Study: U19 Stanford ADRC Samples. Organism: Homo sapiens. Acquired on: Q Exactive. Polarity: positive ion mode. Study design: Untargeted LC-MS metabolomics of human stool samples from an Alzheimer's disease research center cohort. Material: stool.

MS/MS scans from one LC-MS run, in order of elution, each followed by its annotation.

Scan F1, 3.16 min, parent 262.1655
[246.142, 87]
[245.139, 999] C12H21O5+
[227.128, 248] C12H19O4+
[209.118, 51] C12H17O3+
[185.118, 39]
[181.123, 55] C11H17O2+
[167.107, 38]
[163.112, 167] C11H15O+
[145.102, 41] C11H13+
[139.112, 125] C9H15O+
[135.117, 45] C10H15+
[121.101, 186] C9H13+
[111.117, 50] C8H15+
[107.086, 45] C8H11+
[95.086, 45] C7H11+
[93.070, 53] C7H9+
[81.070, 58] C6H9+
[58.066, 39]
Assignment: Composition C12H24NO5+; not identified further. (p = 1.00)

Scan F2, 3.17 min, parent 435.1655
[417.155, 82] C22H25O8+
[387.144, 50] C21H23O7+
[263.092, 83] C14H15O5+
[234.084, 60]
[233.081, 487] C13H13O4+
[221.081, 74] C12H13O4+
[219.102, 50] C13H15O3+
[205.087, 46] C12H13O3+
[201.055, 48] C12H9O3+
[187.076, 103] C12H11O2+
[182.053, 88]
[181.050, 999] C9H9O4+
[173.060, 40]
[168.074, 50]
[167.071, 511] C9H11O3+
[127.039, 61] C6H7O3+
[107.049, 103] C7H7O+
[81.034, 43] C5H5O+
Assignment: Ion C22H27O9+, likely [M+H]+ of C22H26O9; structure open. Likely class: Furanoid lignans. (p = 0.98).
Possible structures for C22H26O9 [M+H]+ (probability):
  0.45 Ciwujiatone, COc1cc(C(=O)C2COC(c3cc(OC)c(O)c(OC)c3)C2CO)cc(OC)c1O
  0.03 COc1cc(C2OCC3C2COC3(O)c2cc(OC)c(O)c(OC)c2)cc(OC)c1O (in silico)
  0.52 something else

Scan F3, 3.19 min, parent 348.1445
[317.151, 59]
[313.108, 120] C18H17O5+
[296.100, 198]
[295.097, 999] C18H15O4+
[267.102, 274] C17H15O3+
[249.091, 113] C17H13O2+
[224.092, 593] C11H14NO4+
[223.108, 123]
[206.082, 63] C11H12NO3+
[164.071, 154] C9H10NO2+
[125.096, 64] C8H13O+
[121.101, 78] C9H13+
[107.086, 70] C8H11+
[99.044, 82] C5H7O2+
[95.086, 56] C7H11+
[81.070, 66] C6H9+
[71.050, 61] C4H7O+
[67.055, 49] C5H7+
Assignment: Composition C18H22NO6+; not identified further. (p = 0.93)

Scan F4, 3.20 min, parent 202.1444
[187.097, 90]
[184.133, 57] C10H18NO2+
[169.086, 67]
[167.107, 140] C10H15O2+
[156.139, 84] C9H18NO+
[132.102, 577] C6H14NO2+
[128.144, 73] C8H18N+
[126.055, 113]
[123.081, 182] C8H11O+
[121.101, 77] C9H13+
[119.086, 67] C9H11+
[109.065, 106] C7H9O+
[97.065, 79] C6H9O+
[95.086, 85] C7H11+
[86.097, 999] C5H12N+
[81.070, 67] C6H9+
[72.081, 129] C4H10N+
[71.050, 179] C4H7O+
Assignment: Composition C10H20NO3+; not identified further. Likely class: Carboxylic acids and derivatives. (p = 1.00)

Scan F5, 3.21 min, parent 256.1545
[239.128, 141] C13H19O4+
[221.117, 349] C13H17O3+
[193.123, 150] C12H17O2+
[183.102, 130] C10H15O3+
[181.065, 142]
[179.107, 140] C11H15O2+
[149.060, 824]
[141.091, 281] C8H13O2+
[123.081, 212] C8H11O+
[111.081, 153] C7H11O+
[105.034, 217] C7H5O+
[97.065, 171] C6H9O+
[95.086, 234] C7H11+
[91.892, 116]
[86.060, 140]
[83.049, 169] C5H7O+
[74.097, 999]
[58.066, 141]
Assignment: Composition C13H22NO4+; not identified further. (p = 0.95)

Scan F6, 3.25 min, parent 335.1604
[335.161, 35] C17H23N2O5+ precursor
[317.149, 30]
[304.138, 118]
[303.134, 679] C16H19N2O4+
[286.127, 133]
[285.124, 668] C16H17N2O3+
[284.110, 29]
[259.145, 63] C15H19N2O2+
[258.132, 166]
[257.129, 999] C15H17N2O2+
[243.113, 144] C14H15N2O2+
[229.134, 111] C14H17N2O+
[210.112, 32]
[207.113, 60] C11H15N2O2+
[176.071, 46] C10H10NO2+
[166.086, 31]
[99.044, 39]
[95.049, 33]
Assignment: Ion C17H23N2O5+, likely [M+H]+ of C17H22N2O5; structure open. (p = 0.98)

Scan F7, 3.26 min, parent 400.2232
[304.174, 81]
[303.171, 424] C17H23N2O3+
[275.139, 32]
[181.106, 110]
[180.102, 999] C10H14NO2+
[124.076, 146] C7H10NO+
Assignment: Formula only (level 4): C22H29N3O4, [M+H]+.

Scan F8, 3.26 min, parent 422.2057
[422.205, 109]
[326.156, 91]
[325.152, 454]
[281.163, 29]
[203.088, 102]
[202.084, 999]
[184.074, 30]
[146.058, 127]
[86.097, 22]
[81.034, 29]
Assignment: Not annotated.

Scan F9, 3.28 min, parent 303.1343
[303.135, 74] C16H19N2O4+ precursor
[286.127, 82]
[285.124, 418] C16H17N2O3+
[269.175, 56]
[258.132, 52]
[258.113, 42] C15H16NO3+
[257.129, 316] C15H17N2O2+
[243.113, 100] C14H15N2O2+
[229.134, 48] C14H17N2O+
[188.092, 23]
[183.102, 61] C10H15O3+
[181.106, 106]
[180.102, 999] C10H14NO2+
[144.102, 23]
[138.092, 42] C8H12NO+
[132.029, 49] C4H6NO4+
[125.079, 23]
[124.076, 222] C7H10NO+
Assignment: Composition C16H19N2O4+; not identified further. (p = 0.99)

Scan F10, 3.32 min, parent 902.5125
[255.210, 416] C19H27+
[173.133, 106] C13H17+
[161.133, 235] C12H17+
[147.118, 112] C11H15+
[145.050, 226] C6H9O4+
[127.039, 337] C6H7O3+
[126.128, 102] C8H16N+
[124.113, 119] C8H14N+
[109.029, 95] C6H5O2+
[97.029, 320] C5H5O2+
[91.039, 148] C3H7O3+
[85.029, 999] C4H5O2+
[81.070, 111] C6H9+
[81.034, 118] C5H5O+
[70.066, 307] C4H8N+
[69.070, 95] C5H9+
[69.034, 186] C4H5O+
[61.029, 163] C2H5O2+
Assignment: Ion C45H76NO17+, likely [M+H]+ of C45H75NO17; structure open. Likely class: Steroids and steroid derivatives. (p = 0.96).
Possible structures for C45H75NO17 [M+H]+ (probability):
  0.21 CC1CCC2(NC1)OC1CC3C4CCC5CC(OC6OC(CO)C(OC7OC(CO)C(O)C(O)C7OC7OC(CO)C(O)C(O)C7O)C(O)C6O)CCC5(C)C4CCC3(C)C1C2C
  0.05 CC1CCC2(NC1)OC1CC3C4CCC5CC(OC6OC(CO)C(O)C(OC7OC(CO)C(O)C(O)C7O)C6OC6OC(CO)C(O)C(O)C6O)CCC5(C)C4CCC3(C)C1C2C (in silico)
  0.03 CC1CCC2(NC1)OC1CC3C4CCC5(C)CCC(OC6OC(CO)C(OC7OC(CO)C(O)C(O)C7OC7OC(CO)C(O)C(O)C7O)C(O)C6O)CC5C4CCC3(C)C1C2C
  0.71 something else

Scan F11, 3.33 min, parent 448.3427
[448.343, 132] C27H46NO4+ precursor
[431.335, 317]
[430.332, 999] C27H44NO3+
[273.221, 84] C19H29O+
[255.211, 45] C19H27+
[180.102, 54] C10H14NO2+
[177.113, 40]
[161.133, 52] C12H17+
[133.086, 147]
[128.071, 104] C6H10NO2+
[105.070, 41] C8H9+
[102.068, 51]
[89.060, 238]
[86.097, 73] C5H12N+
[81.034, 47] C5H5O+
[80.055, 45]
[73.029, 85] C3H5O2+
[70.066, 39]
Assignment: Composition C27H46NO4+; not identified further. Likely class: Steroids and steroid derivatives. (p = 0.91)

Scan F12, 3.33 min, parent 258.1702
[258.170, 136] C13H24NO4+ precursor
[241.144, 74] C13H21O4+
[240.160, 341] C13H22NO3+
[222.149, 186] C13H20NO2+
[156.110, 113]
[155.107, 999] C9H15O2+
[149.060, 140]
[137.096, 276] C9H13O+
[123.081, 83] C8H11O+
[121.101, 77] C9H13+
[119.086, 225] C9H11+
[109.101, 251] C8H13+
[104.071, 377] C4H10NO2+
[97.065, 80] C6H9O+
[95.086, 466] C7H11+
[93.070, 125] C7H9+
[87.044, 158] C4H7O2+
[86.060, 553] C4H8NO+
Assignment: Composition C13H24NO4+; not identified further. (p = 1.00)

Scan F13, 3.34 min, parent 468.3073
[468.307, 904] C24H42N3O6+ precursor
[422.302, 184] C23H40N3O4+
[344.174, 72]
[156.077, 590] C6H10N3O2+
[133.086, 117]
[112.087, 78] C5H10N3+
[111.075, 62]
[110.072, 999] C5H8N3+
[109.101, 96] C8H13+
[103.039, 87] C4H7O3+
[102.068, 50]
[95.061, 86] C5H7N2+
[93.070, 56] C7H9+
[89.060, 174]
[87.044, 78] C4H7O2+
[86.097, 77] C5H12N+
[81.034, 56] C5H5O+
[67.055, 79] C5H7+
Assignment: Ion C24H42N3O6+, likely [M+H]+ of C24H41N3O6; structure open. (p = 0.92)

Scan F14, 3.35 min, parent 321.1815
[321.185, 100] C17H25N2O4+ precursor
[303.171, 285] C17H23N2O3+
[275.176, 314] C16H23N2O2+
[207.113, 83] C11H15N2O2+
[196.097, 275] C10H14NO3+
[179.118, 380] C10H15N2O+
[178.087, 640] C10H12NO2+
[168.102, 999] C9H14NO2+
[166.086, 81] C9H12NO2+
[151.095, 83]
[150.092, 854] C9H12NO+
[136.076, 183] C8H10NO+
[126.092, 456] C7H12NO+
[116.071, 361] C5H10NO2+
[108.081, 613] C7H10N+
[86.097, 183] C5H12N+
[83.086, 217] C6H11+
[55.055, 108] C4H7+
Assignment: Composition C17H25N2O4+; not identified further. (p = 1.00)

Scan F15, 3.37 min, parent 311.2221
[293.231, 278]
[292.227, 646]
[275.201, 249] C18H27O2+
[165.128, 208] C11H17O+
[149.097, 175] C10H13O+
[138.128, 194]
[125.096, 443] C8H13O+
[123.081, 303] C8H11O+
[121.029, 243] C7H5O2+
[119.086, 177] C9H11+
[118.066, 167]
[109.101, 200] C8H13+
[107.086, 272] C8H11+
[105.070, 193] C8H9+
[101.060, 999] C5H9O2+
[99.081, 181] C6H11O+
[99.044, 301] C5H7O2+
[95.086, 197] C7H11+
Assignment: Composition C18H31O4+; not identified further. (p = 1.00)

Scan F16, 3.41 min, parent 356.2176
[321.169, 46]
[197.129, 293] C10H17N2O2+
[183.102, 36]
[153.091, 36]
[135.081, 35]
[132.102, 734] C6H14NO2+
[129.066, 85] C5H9N2O2+
[125.097, 45] C8H13O+
[109.101, 43] C8H13+
[109.065, 42] C7H9O+
[99.044, 44] C5H7O2+
[95.086, 43] C7H11+
[91.891, 44]
[86.097, 999] C5H12N+
[84.045, 71] C4H6NO+
[81.070, 51] C6H9+
[81.034, 60] C5H5O+
[69.070, 36]
Assignment: Composition C17H30N3O5+; not identified further. (p = 1.00)

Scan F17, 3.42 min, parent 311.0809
[311.081, 999] C12H15N4O4S+ precursor
[246.107, 23]
[245.103, 159] C12H13N4O2+
[230.080, 28]
[218.023, 99] C6H8N3O4S+
[173.059, 22]
[157.080, 42]
[157.015, 36]
[156.077, 690] C6H10N3O2+
[156.012, 588] C6H6NO2S+
[155.069, 44]
[154.061, 23] C6H8N3O2+
[127.050, 20] C5H7N2O2+
[110.060, 19] C6H8NO+
[109.048, 18]
[108.045, 310] C6H6NO+
[92.050, 165] C6H6N+
[68.050, 20]
Assignment: Neutral formula C12H14N4O4S ([M+H]+); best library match Sulfadimethoxine, SMILES COc1cc(NS(=O)(=O)c2ccc(N)cc2)nc(OC)n1. Ambiguous: Sulfadoxine (COc1ncnc(NS(=O)(=O)c2ccc(N)cc2)c1OC) fits too. (Benzene and substituted derivatives)

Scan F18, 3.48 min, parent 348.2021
[314.169, 267]
[313.165, 999] C16H25O6+
[295.154, 653] C16H23O5+
[277.143, 251] C16H21O4+
[189.112, 731] C9H17O4+
[171.102, 336] C9H15O3+
[153.091, 198] C9H13O2+
[148.076, 236]
[143.071, 187] C7H11O3+
[135.081, 194] C9H11O+
[125.096, 794] C8H13O+
[125.060, 563] C7H9O2+
[111.081, 181] C7H11O+
[99.044, 259] C5H7O2+
[97.101, 385] C7H13+
[97.065, 440] C6H9O+
[95.086, 178] C7H11+
[81.070, 252] C6H9+
Assignment: Composition C16H30NO7+; not identified further. (p = 0.99)

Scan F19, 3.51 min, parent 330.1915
[313.165, 457] C16H25O6+
[285.185, 213]
[267.160, 365] C15H23O4+
[249.149, 263] C15H21O3+
[209.118, 279] C12H17O3+
[172.133, 244] C9H18NO2+
[169.086, 999] C9H13O3+
[149.060, 927] C9H9O2+
[147.045, 209] C9H7O2+
[141.091, 250] C8H13O2+
[127.076, 423] C7H11O2+
[123.081, 203] C8H11O+
[109.102, 221] C8H13+
[107.086, 203] C8H11+
[99.044, 205] C5H7O2+
[97.065, 276] C6H9O+
[95.086, 297] C7H11+
[86.097, 211]
Assignment: Composition C16H28NO6+; not identified further. (p = 0.99)

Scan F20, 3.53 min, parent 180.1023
[180.102, 999] C10H14NO2+ precursor
[162.091, 76] C10H12NO+
[162.076, 11]
[139.964, 11]
[138.092, 9] C8H12NO+
[135.117, 10]
[134.097, 15] C9H12N+
[129.979, 9]
[123.081, 142] C8H11O+
[121.101, 20] C9H13+
[121.089, 47] C8H11N+•
[121.065, 11] C8H9O+
[120.081, 125] C8H10N+
[112.967, 16]
[111.968, 43]
[107.086, 9] C8H11+
[93.070, 10] C7H9+
[73.029, 11] C3H5O2+
Assignment: Composition C10H14NO2+; not identified further. (p = 1.00)
